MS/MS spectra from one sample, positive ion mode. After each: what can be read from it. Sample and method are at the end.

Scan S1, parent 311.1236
311.1247:1.000 [C14H19N2O6+ precursor],293.1135:0.536 [C14H17N2O5+ (loss of H2O)],275.1025:0.166 [C14H15N2O4+ (loss of 2 H2O)],86.0970:0.165 [C5H12N+],265.1187:0.141 [C13H17N2O4+ (loss of CH2O2)],247.1096:0.120,294.0987:0.116 [C14H16NO6+ (loss of NH3)],293.1505:0.102,249.1234:0.091 [C13H17N2O3+ (loss of CH2O3)],266.1016:0.078
Assignment: C14H19N2O6+; most likely C14H18N2O6 as [M+H]+. No structure assigned. Class: Carboxylic acids and derivatives. Confidence 0.84. RT 79 s.

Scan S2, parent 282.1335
282.1345:1.000 [C14H20NO5+ precursor],236.1286:0.223 [C13H18NO3+ (loss of CH2O2)],178.0862:0.125 [C10H12NO2+],264.0874:0.101,224.0916:0.092 [C11H14NO4+ (loss of C3H6O)],194.1181:0.084 [C11H16NO2+ (loss of C3H4O3)],149.0963:0.084 [C10H13O+],151.0756:0.080 [C9H11O2+],264.1208:0.074,265.1184:0.062
Assignment: C14H20NO5+; most likely C14H19NO5 as [M+H]+. No structure assigned. Confidence 0.91. RT 78 s.
Possible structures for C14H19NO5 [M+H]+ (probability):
CC(=O)C=CC=C(C)C1CNC(C(=O)O)C1CC(=O)O (in silico) 22%
not listed 78%

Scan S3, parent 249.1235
249.1243:1.000 [C13H17N2O3+ precursor],231.1130:0.480 [C13H15N2O2+ (loss of H2O)],187.1231:0.085 [C12H15N2+ (loss of CH2O3)],127.0756:0.071 [C7H11O2+],203.1187:0.070 [C12H15N2O+ (loss of CH2O2)],231.1476:0.055,231.0794:0.041,158.0967:0.028 [C11H12N+ (loss of C2H5NO3)],202.0866:0.027 [C12H12NO2+ (loss of CH5NO)],205.1338:0.026 [C12H17N2O+ (loss of CO2)]
Assignment: Composition C13H17N2O3+; not identified further. Confidence 1.00. RT 62 s.

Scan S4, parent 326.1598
326.1606:1.000 [C16H24NO6+ precursor],280.1544:0.257 [C15H22NO4+ (loss of CH2O2)],309.1078:0.157,88.0399:0.136 [C3H6NO2+],87.0445:0.093 [C4H7O2+],308.1505:0.080 [C16H22NO5+ (loss of H2O)],308.0760:0.077,308.1163:0.073,262.1057:0.066,85.0291:0.060 [C4H5O2+]
Assignment: Composition C16H24NO6+; not identified further. Confidence 0.91. RT 72 s.

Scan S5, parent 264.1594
264.1596:1.000 [C15H22NO3+ precursor],144.0656:0.111 [C6H10NO3+],246.1119:0.048,218.1171:0.020,246.0742:0.018,246.1500:0.012 [C15H20NO2+ (loss of H2O)],190.0709:0.011,111.0442:0.010 [C6H7O2+],128.0708:0.010 [C6H10NO2+],204.1019:0.010 [C12H14NO2+ (loss of C3H8O)]
Assignment: Composition C15H22NO3+; not identified further. Confidence 0.91. RT 78 s.

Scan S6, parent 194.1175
194.1177:1.000 [C11H16NO2+ precursor],151.0754:0.210 [C9H11O2+ (loss of C2H5N)],165.0910:0.129 [C10H13O2+ (loss of CH3N)],135.0443:0.046 [C8H7O2+ (loss of C3H9N)],176.1067:0.045 [C11H14NO+ (loss of H2O)],166.0860:0.031 [C9H12NO2+ (loss of C2H4)],176.0705:0.030,163.0752:0.030 [C10H11O2+ (loss of CH5N)],148.0755:0.020 [C9H10NO+ (loss of C2H6O)],137.0599:0.020 [C8H9O2+ (loss of C3H7N)]
Assignment: C11H16NO2+; most likely C11H15NO2 as [M+H]+. No structure assigned. Class: Tetrahydroisoquinolines. Confidence 0.96. RT 77 s.
Possible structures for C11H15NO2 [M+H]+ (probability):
7-methoxy-2-methyl-3,4-dihydro-1H-isoquinolin-6-ol, COc1cc2c(cc1O)CCN(C)C2 23%
Corypalline, COc1cc2c(cc1O)CN(C)CC2 15%
5-methoxy-2-methyl-3,4-dihydro-1H-isoquinolin-7-ol, COc1cc(O)cc2c1CCN(C)C2 6%
n-methylsalsolinol, CC1c2cc(O)c(O)cc2CCN1C 4%
not listed 52%

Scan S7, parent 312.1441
312.1444:1.000 [C15H22NO6+ precursor],266.1386:0.604 [C14H20NO4+ (loss of CH2O2)],248.1281:0.200 [C14H18NO3+ (loss of CH2O2 + H2O)],161.0961:0.169 [C11H13O+],220.1333:0.155 [C13H18NO2+ (loss of C2H4O4)],193.1223:0.148 [C12H17O2+],175.1117:0.137 [C12H15O+],203.1066:0.137 [C13H15O2+],95.0860:0.128 [C7H11+],294.1338:0.118 [C15H20NO5+ (loss of H2O)]
Assignment: C15H22NO6+; most likely C15H21NO6 as [M+H]+. No structure assigned. Confidence 0.98. RT 58 s.
Possible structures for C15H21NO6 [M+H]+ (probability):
Domoic acid, CC(=CC=CC(C)C(=O)O)C1CNC(C(=O)O)C1CC(=O)O 11%
not listed 89%

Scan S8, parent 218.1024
138.0550:1.000 [C7H8NO2+ (loss of C2H8O3)],126.0551:0.539 [C6H8NO2+ (loss of C3H8O3)],85.0290:0.424 [C4H5O2+],84.0450:0.356 [C4H6NO+],98.0605:0.271 [C5H8NO+],218.1010:0.256 [C9H16NO5+ precursor],140.0705:0.231 [C7H10NO2+ (loss of C2H6O3)],168.0653:0.200 [C8H10NO3+ (loss of CH6O2)],158.0812:0.153 [C7H12NO3+ (loss of C2H4O2)],111.0443:0.149 [C6H7O2+]
Assignment: Composition C9H16NO5+; not identified further. Confidence 1.00. RT 55 s.

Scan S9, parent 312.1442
312.1444:1.000 [C15H22NO6+ precursor],266.1386:0.800 [C14H20NO4+ (loss of CH2O2)],248.1280:0.278 [C14H18NO3+ (loss of CH2O2 + H2O)],203.1066:0.230 [C13H15O2+],161.0961:0.217 [C11H13O+],193.1224:0.214 [C12H17O2+],175.1117:0.205 [C12H15O+],220.1331:0.197 [C13H18NO2+ (loss of C2H4O4)],95.0860:0.180 [C7H11+],294.1335:0.161
Assignment: C15H22NO6+; most likely C15H21NO6 as [M+H]+. No structure assigned. Class: Carboxylic acids and derivatives. Confidence 0.98. RT 41 s.
Possible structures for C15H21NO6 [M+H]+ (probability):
Domoic acid, CC(=CC=CC(C)C(=O)O)C1CNC(C(=O)O)C1CC(=O)O 28%
not listed 72%

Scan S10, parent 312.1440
312.1440:1.000 [C15H22NO6+ precursor],266.1388:0.684 [C14H20NO4+ (loss of CH2O2)],248.1281:0.236 [C14H18NO3+ (loss of CH2O2 + H2O)],193.1223:0.162 [C12H17O2+],161.0960:0.161 [C11H13O+],203.1068:0.157 [C13H15O2+],294.1342:0.150 [C15H20NO5+ (loss of H2O)],95.0860:0.148 [C7H11+],175.1117:0.147 [C12H15O+],220.1331:0.139 [C13H18NO2+ (loss of C2H4O4)]
Assignment: C15H22NO6+; most likely C15H21NO6 as [M+H]+. No structure assigned. Class: Carboxylic acids and derivatives. Confidence 0.98. RT 70 s.
Possible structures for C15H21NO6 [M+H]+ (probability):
Domoic acid, CC(=CC=CC(C)C(=O)O)C1CNC(C(=O)O)C1CC(=O)O 28%
not listed 72%

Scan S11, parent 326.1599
326.1605:1.000 [C16H24NO6+ precursor],280.1543:0.288 [C15H22NO4+ (loss of CH2O2)],88.0399:0.173 [C3H6NO2+],85.0290:0.136 [C4H5O2+],309.1078:0.123,87.0447:0.108 [C4H7O2+],97.0289:0.104 [C5H5O2+],127.0395:0.090 [C6H7O3+],308.1123:0.081,129.0551:0.070 [C6H9O3+]
Assignment: Composition C16H24NO6+; not identified further. Confidence 0.91. RT 58 s.

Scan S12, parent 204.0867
138.0551:1.000 [C7H8NO2+ (loss of CH6O3)],126.0552:0.643 [C6H8NO2+ (loss of C2H6O3)],144.0656:0.391 [C6H10NO3+ (loss of C2H4O2)],84.0450:0.331 [C4H6NO+],98.0606:0.170 [C5H8NO+],168.0655:0.144 [C8H10NO3+ (loss of 2 H2O)],96.0449:0.129 [C5H6NO+],85.0290:0.110 [C4H5O2+],186.0763:0.101 [C8H12NO4+ (loss of H2O)],204.0864:0.094 [C8H14NO5+ precursor]
Assignment: Composition C8H14NO5+; not identified further. Confidence 1.00. RT 45 s.

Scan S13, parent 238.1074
178.0862:1.000 [C10H12NO2+ (loss of C2H4O2)],238.1074:0.805 [C12H16NO4+ precursor],220.0985:0.092 [C12H14NO3+ (loss of H2O)],192.1019:0.044 [C11H14NO2+ (loss of CH2O2)],132.0810:0.036,147.0474:0.035,160.0754:0.035,111.0443:0.030,97.0288:0.028
Assignment: C12H16NO4+; most likely C12H15NO4 as [M+H]+. No structure assigned. Confidence 0.90. RT 54 s.

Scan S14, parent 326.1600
326.1606:1.000 [C16H24NO6+ precursor],280.1544:0.506 [C15H22NO4+ (loss of CH2O2)],88.0399:0.311 [C3H6NO2+],308.1501:0.108 [C16H22NO5+ (loss of H2O)],95.0860:0.107 [C7H11+],186.0762:0.081 [C8H12NO4+],85.0290:0.080 [C4H5O2+],94.0656:0.071 [C6H8N+],266.1392:0.070 [C14H20NO4+ (loss of C2H4O2)],140.0707:0.069 [C7H10NO2+]
Assignment: C16H24NO6+; most likely C16H23NO6 as [M+H]+. No structure assigned. Class: Carboxylic acids and derivatives. Confidence 0.94. RT 41 s.

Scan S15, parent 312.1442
312.1451:1.000 [C15H22NO6+ precursor],266.1389:0.511 [C14H20NO4+ (loss of CH2O2)],248.1283:0.200 [C14H18NO3+ (loss of CH2O2 + H2O)],203.1068:0.187 [C13H15O2+],85.0291:0.177 [C4H5O2+],175.1119:0.171 [C12H15O+],161.0962:0.152 [C11H13O+],95.0861:0.145 [C7H11+],294.1347:0.144 [C15H20NO5+ (loss of H2O)],133.1009:0.142
Assignment: C15H22NO6+; most likely C15H21NO6 as [M+H]+. No structure assigned. Confidence 0.94. RT 47 s.
Possible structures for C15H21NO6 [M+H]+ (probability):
Domoic acid, CC(=CC=CC(C)C(=O)O)C1CNC(C(=O)O)C1CC(=O)O 11%
not listed 89%

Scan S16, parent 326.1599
326.1608:1.000 [C16H24NO6+ precursor],280.1543:0.254 [C15H22NO4+ (loss of CH2O2)],309.1079:0.115,88.0399:0.109 [C3H6NO2+],308.1151:0.093,87.0445:0.077 [C4H7O2+],308.1517:0.075,97.0289:0.061 [C5H5O2+],85.0289:0.058 [C4H5O2+],308.0771:0.045
Assignment: Composition C16H24NO6+; not identified further. Confidence 0.91. RT 65 s.

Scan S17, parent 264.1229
264.1241:1.000 [C14H18NO4+ precursor],144.0656:0.265 [C6H10NO3+],155.0339:0.130 [C7H7O4+],246.1116:0.088,218.1172:0.044,190.0715:0.034,137.0234:0.028 [C7H5O3+],169.0498:0.024 [C8H9O4+ (loss of C6H9N)],220.1330:0.023 [C13H18NO2+ (loss of CO2)],236.0927:0.022 [C12H14NO4+ (loss of C2H4)]
Assignment: Composition C14H18NO4+; not identified further. Confidence 1.00. RT 70 s.

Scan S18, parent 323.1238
323.1244:1.000 [C15H19N2O6+ precursor],305.1136:0.298 [C15H17N2O5+ (loss of H2O)],219.1495:0.195,277.1187:0.107 [C14H17N2O4+ (loss of CH2O2)],261.1238:0.096 [C14H17N2O3+ (loss of CH2O3)],305.1509:0.085,261.1586:0.084,287.1037:0.053 [C15H15N2O4+ (loss of 2 H2O)],259.1075:0.049,279.1716:0.042
Assignment: Tentative composition C15H19N2O6+. Confidence 0.80. RT 65 s.

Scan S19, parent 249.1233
249.1241:1.000 [C13H17N2O3+ precursor],231.1130:0.316 [C13H15N2O2+ (loss of H2O)],187.1229:0.103 [C12H15N2+ (loss of CH2O3)],203.1180:0.053 [C12H15N2O+ (loss of CH2O2)],127.0760:0.037 [C7H11O2+],231.1477:0.035,202.0864:0.026 [C12H12NO2+ (loss of CH5NO)],158.0963:0.026 [C11H12N+ (loss of C2H5NO3)],213.1025:0.025 [C13H13N2O+ (loss of 2 H2O)],231.0764:0.024
Assignment: Composition C13H17N2O3+; not identified further. Confidence 0.99. RT 75 s.

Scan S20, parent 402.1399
367.1027:1.000 [C17H19O9+ (loss of H2O + NH3)],349.0920:0.672 [C17H17O8+ (loss of 2 H2O + NH3)],321.0970:0.651 [C16H17O7+ (loss of CH7NO3)],303.0863:0.531 [C16H15O6+ (loss of CH9NO4)],385.1138:0.530 [C17H21O10+ (loss of NH3)],275.0918:0.377 [C15H15O5+],339.1080:0.355 [C16H19O8+ (loss of CH5NO2)],231.1014:0.272 [C14H15O3+],303.1229:0.213,285.0761:0.203 [C16H13O5+]
Assignment: C17H24NO10+; most likely C17H20O10 as [M+NH4]+. No structure assigned. Confidence 0.97. RT 74 s.

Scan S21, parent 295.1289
295.1307:1.000 [C14H19N2O5+ precursor],277.1191:0.258 [C14H17N2O4+ (loss of H2O)],277.0826:0.121,249.1226:0.081,278.1035:0.069 [C14H16NO5+ (loss of NH3)],231.1131:0.058 [C13H15N2O2+ (loss of CH2O2 + H2O)],86.0972:0.056 [C5H12N+],277.1562:0.054,120.0814:0.053 [C8H10N+],259.1077:0.050 [C14H15N2O3+ (loss of 2 H2O)]
Assignment: Composition C14H19N2O5+; not identified further. Confidence 1.00. RT 66 s.

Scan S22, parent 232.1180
232.1181:1.000 [C10H18NO5+ precursor],186.1128:0.149 [C9H16NO3+ (loss of CH2O2)],196.0968:0.139 [C10H14NO3+ (loss of 2 H2O)],85.0290:0.117 [C4H5O2+],208.9551:0.088,214.1072:0.078 [C10H16NO4+ (loss of H2O)],83.0498:0.070 [C5H7O+],111.0444:0.069 [C6H7O2+],217.0950:0.068,126.0554:0.054 [C6H8NO2+]
Assignment: Composition C10H18NO5+; not identified further. Confidence 0.94. RT 47 s.

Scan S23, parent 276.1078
138.0550:1.000 [C7H8NO2+],144.0657:0.191 [C6H10NO3+],126.0552:0.150 [C6H8NO2+],168.0656:0.141 [C8H10NO3+],186.0761:0.103 [C8H12NO4+ (loss of C3H6O3)],98.0605:0.079 [C5H8NO+],96.0450:0.061 [C5H6NO+],84.0449:0.049 [C4H6NO+],109.0289:0.043 [C6H5O2+],99.0444:0.038
Assignment: Composition C11H18NO7+; not identified further. Class: Organooxygen compounds. Confidence 1.00. RT 81 s.

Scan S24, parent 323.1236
323.1242:1.000 [C15H19N2O6+ precursor],305.1132:0.392 [C15H17N2O5+ (loss of H2O)],277.1174:0.153,305.1499:0.144,287.1021:0.100,306.0978:0.071 [C15H16NO6+ (loss of NH3)],261.1232:0.062 [C14H17N2O3+ (loss of CH2O3)],279.1323:0.062,260.0917:0.053 [C14H14NO4+ (loss of CH5NO2)],259.1076:0.051 [C14H15N2O3+ (loss of CH2O2 + H2O)]
Assignment: Composition C15H19N2O6+; not identified further. Confidence 0.99. RT 77 s.

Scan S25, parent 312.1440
312.1444:1.000 [C15H22NO6+ precursor],266.1388:0.649 [C14H20NO4+ (loss of CH2O2)],248.1282:0.197 [C14H18NO3+ (loss of CH2O2 + H2O)],161.0961:0.190 [C11H13O+],203.1068:0.180 [C13H15O2+],193.1224:0.144 [C12H17O2+],220.1333:0.138 [C13H18NO2+ (loss of C2H4O4)],175.1118:0.137 [C12H15O+],95.0860:0.136 [C7H11+],294.1337:0.126 [C15H20NO5+ (loss of H2O)]
Assignment: C15H22NO6+; most likely C15H21NO6 as [M+H]+. No structure assigned. Class: Carboxylic acids and derivatives. Confidence 0.98. RT 64 s.
Possible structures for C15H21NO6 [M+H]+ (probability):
Domoic acid, CC(=CC=CC(C)C(=O)O)C1CNC(C(=O)O)C1CC(=O)O 28%
not listed 72%

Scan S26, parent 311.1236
311.1245:1.000 [C14H19N2O6+ precursor],293.1136:0.557 [C14H17N2O5+ (loss of H2O)],275.1026:0.163 [C14H15N2O4+ (loss of 2 H2O)],265.1188:0.154 [C13H17N2O4+ (loss of CH2O2)],294.0948:0.152,86.0971:0.119 [C5H12N+],248.0912:0.106,247.1104:0.099,293.1498:0.097,249.1237:0.091 [C13H17N2O3+ (loss of CH2O3)]
Assignment: C14H19N2O6+; most likely C14H18N2O6 as [M+H]+. No structure assigned. Confidence 0.86. RT 73 s.

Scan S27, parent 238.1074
178.0863:1.000 [C10H12NO2+ (loss of C2H4O2)],238.1072:0.692 [C12H16NO4+ precursor],160.0754:0.040 [C10H10NO+ (loss of C2H6O3)],132.0808:0.025,113.0236:0.022
Assignment: C12H16NO4+; most likely C12H15NO4 as [M+H]+. No structure assigned. Confidence 0.88. RT 46 s.

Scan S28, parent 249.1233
249.1243:1.000 [C13H17N2O3+ precursor],231.1131:0.304 [C13H15N2O2+ (loss of H2O)],187.1231:0.105 [C12H15N2+ (loss of CH2O3)],203.1181:0.059 [C12H15N2O+ (loss of CH2O2)],231.1472:0.042,127.0757:0.032 [C7H11O2+],172.0992:0.024,231.0765:0.024,158.0963:0.022 [C11H12N+ (loss of C2H5NO3)],202.0865:0.021 [C12H12NO2+ (loss of CH5NO)]
Assignment: Composition C13H17N2O3+; not identified further. Confidence 1.00. RT 82 s.

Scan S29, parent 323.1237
323.1245:1.000 [C15H19N2O6+ precursor],305.1138:0.344 [C15H17N2O5+ (loss of H2O)],305.1504:0.105,277.1186:0.100 [C14H17N2O4+ (loss of CH2O2)],261.1238:0.095 [C14H17N2O3+ (loss of CH2O3)],287.1034:0.085 [C15H15N2O4+ (loss of 2 H2O)],306.0954:0.071,259.1088:0.054 [C14H15N2O3+ (loss of CH2O2 + H2O)],279.1347:0.047 [C14H19N2O4+ (loss of CO2)],263.1027:0.044 [C13H15N2O4+ (loss of C2H4O2)]
Assignment: Composition C15H19N2O6+; not identified further. Confidence 1.00. RT 71 s.

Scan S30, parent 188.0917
128.0708:1.000 [C6H10NO2+ (loss of C2H4O2)],111.0444:0.728 [C6H7O2+ (loss of C2H7NO2)],84.0450:0.579 [C4H6NO+],170.0810:0.407 [C8H12NO3+ (loss of H2O)],83.0497:0.371 [C5H7O+],126.0552:0.344 [C6H8NO2+ (loss of C2H6O2)],110.0605:0.215 [C6H8NO+ (loss of C2H6O3)],188.0920:0.196 [C8H14NO4+ precursor],85.0289:0.193 [C4H5O2+],86.0606:0.120 [C4H8NO+]
Assignment: Composition C8H14NO4+; not identified further. Class: Organooxygen compounds. Confidence 1.00. RT 50 s.

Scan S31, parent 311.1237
311.1250:1.000 [C14H19N2O6+ precursor],293.1136:0.536 [C14H17N2O5+ (loss of H2O)],275.1029:0.184 [C14H15N2O4+ (loss of 2 H2O)],265.1190:0.129 [C13H17N2O4+ (loss of CH2O2)],247.1085:0.102 [C13H15N2O3+ (loss of CH2O2 + H2O)],294.0987:0.097 [C14H16NO6+ (loss of NH3)],248.0921:0.082 [C13H14NO4+ (loss of CH5NO2)],293.1506:0.077,249.1241:0.075 [C13H17N2O3+ (loss of CH2O3)],276.0875:0.065 [C14H14NO5+ (loss of H2O + NH3)]
Assignment: C14H19N2O6+; most likely C14H18N2O6 as [M+H]+. No structure assigned. Confidence 0.88. RT 67 s.

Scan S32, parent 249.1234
231.1129:1.000 [C13H15N2O2+ (loss of H2O)],249.1237:0.968 [C13H17N2O3+ precursor],127.0755:0.249 [C7H11O2+],203.1180:0.106 [C12H15N2O+ (loss of CH2O2)],231.1467:0.105,216.0893:0.081,188.0941:0.050,187.1232:0.022
Assignment: C13H17N2O3+; most likely C13H16N2O3 as [M+H]+. No structure assigned. Confidence 0.92. RT 40 s.
Possible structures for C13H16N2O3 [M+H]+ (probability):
Cc1c(N)c(O)c2c(C)c3n(c2c1O)CCC3O 5%
Cc1c(CO)c2c(n1C)C(=O)C=C(N(C)C)C2=O 5%
CC1=C(N2CC2)C(=O)C(CCO)=C(N2CC2)C1=O 3%
not listed 87%

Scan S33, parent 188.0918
128.0708:1.000 [C6H10NO2+ (loss of C2H4O2)],111.0444:0.737 [C6H7O2+ (loss of C2H7NO2)],84.0450:0.515 [C4H6NO+],170.0813:0.408 [C8H12NO3+ (loss of H2O)],83.0498:0.363 [C5H7O+],126.0552:0.337 [C6H8NO2+ (loss of C2H6O2)],188.0917:0.263 [C8H14NO4+ precursor],85.0290:0.221 [C4H5O2+],110.0605:0.220 [C6H8NO+ (loss of C2H6O3)],152.0706:0.120 [C8H10NO2+ (loss of 2 H2O)]
Assignment: Composition C8H14NO4+; not identified further. Class: Organooxygen compounds. Confidence 1.00. RT 45 s.

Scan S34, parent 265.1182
265.1196:1.000 [C13H17N2O4+ precursor],247.1079:0.380 [C13H15N2O3+ (loss of H2O)],247.1445:0.056,221.1284:0.042 [C12H17N2O2+ (loss of CO2)],248.0906:0.040,219.1148:0.039,188.0916:0.037 [C8H14NO4+ (loss of C5H3N)],145.0688:0.035,170.0813:0.035 [C8H12NO3+ (loss of C5H5NO)],229.0978:0.030 [C13H13N2O2+ (loss of 2 H2O)]
Assignment: Composition C13H17N2O4+; not identified further. Confidence 1.00. RT 75 s.

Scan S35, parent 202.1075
128.0708:1.000 [C6H10NO2+ (loss of C3H6O2)],202.1073:0.820 [C9H16NO4+ precursor],142.0863:0.620 [C7H12NO2+ (loss of C2H4O2)],98.0605:0.558 [C5H8NO+],111.0444:0.548 [C6H7O2+ (loss of C3H9NO2)],110.0605:0.533 [C6H8NO+ (loss of C3H8O3)],140.0706:0.455 [C7H10NO2+ (loss of C2H6O2)],142.0610:0.446,84.0450:0.427 [C4H6NO+],125.0599:0.402 [C7H9O2+ (loss of C2H7NO2)]
Assignment: Composition C9H16NO4+; not identified further. Confidence 1.00. RT 54 s.

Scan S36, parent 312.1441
312.1452:1.000 [C15H22NO6+ precursor],266.1387:0.671 [C14H20NO4+ (loss of CH2O2)],248.1284:0.195 [C14H18NO3+ (loss of CH2O2 + H2O)],203.1068:0.192 [C13H15O2+],133.1014:0.184,161.0961:0.173 [C11H13O+],175.1118:0.171 [C12H15O+],193.1225:0.153 [C12H17O2+],95.0861:0.151 [C7H11+],220.1332:0.136 [C13H18NO2+ (loss of C2H4O4)]
Assignment: C15H22NO6+; most likely C15H21NO6 as [M+H]+. No structure assigned. Confidence 0.97. RT 53 s.
Possible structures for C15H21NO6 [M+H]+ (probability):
Domoic acid, CC(=CC=CC(C)C(=O)O)C1CNC(C(=O)O)C1CC(=O)O 11%
not listed 89%

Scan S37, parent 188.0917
84.0450:1.000 [C4H6NO+],126.0551:0.595 [C6H8NO2+ (loss of C2H6O2)],128.0708:0.534 [C6H10NO2+ (loss of C2H4O2)],111.0444:0.279 [C6H7O2+ (loss of C2H7NO2)],188.0919:0.268 [C8H14NO4+ precursor],170.0811:0.240 [C8H12NO3+ (loss of H2O)],83.0497:0.216 [C5H7O+],85.0290:0.196 [C4H5O2+],146.0812:0.173 [C6H12NO3+ (loss of C2H2O)],110.0603:0.140 [C6H8NO+ (loss of C2H6O3)]
Assignment: Composition C8H14NO4+; not identified further. Class: Organooxygen compounds. Confidence 1.00. RT 63 s.

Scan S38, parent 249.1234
249.1245:1.000 [C13H17N2O3+ precursor],231.1129:0.439 [C13H15N2O2+ (loss of H2O)],187.1230:0.106 [C12H15N2+ (loss of CH2O3)],203.1183:0.068 [C12H15N2O+ (loss of CH2O2)],231.1472:0.050,231.0789:0.048,127.0758:0.048 [C7H11O2+],158.0963:0.034 [C11H12N+ (loss of C2H5NO3)],172.0988:0.030,205.1344:0.025 [C12H17N2O+ (loss of CO2)]
Assignment: Composition C13H17N2O3+; not identified further. Confidence 1.00. RT 68 s.

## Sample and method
Source given for the study: environmental samples
Instrument: Q Exactive
Preparation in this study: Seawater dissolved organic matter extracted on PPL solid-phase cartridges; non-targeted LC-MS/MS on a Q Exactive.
Extract: PPL solid-phase extraction
Setting: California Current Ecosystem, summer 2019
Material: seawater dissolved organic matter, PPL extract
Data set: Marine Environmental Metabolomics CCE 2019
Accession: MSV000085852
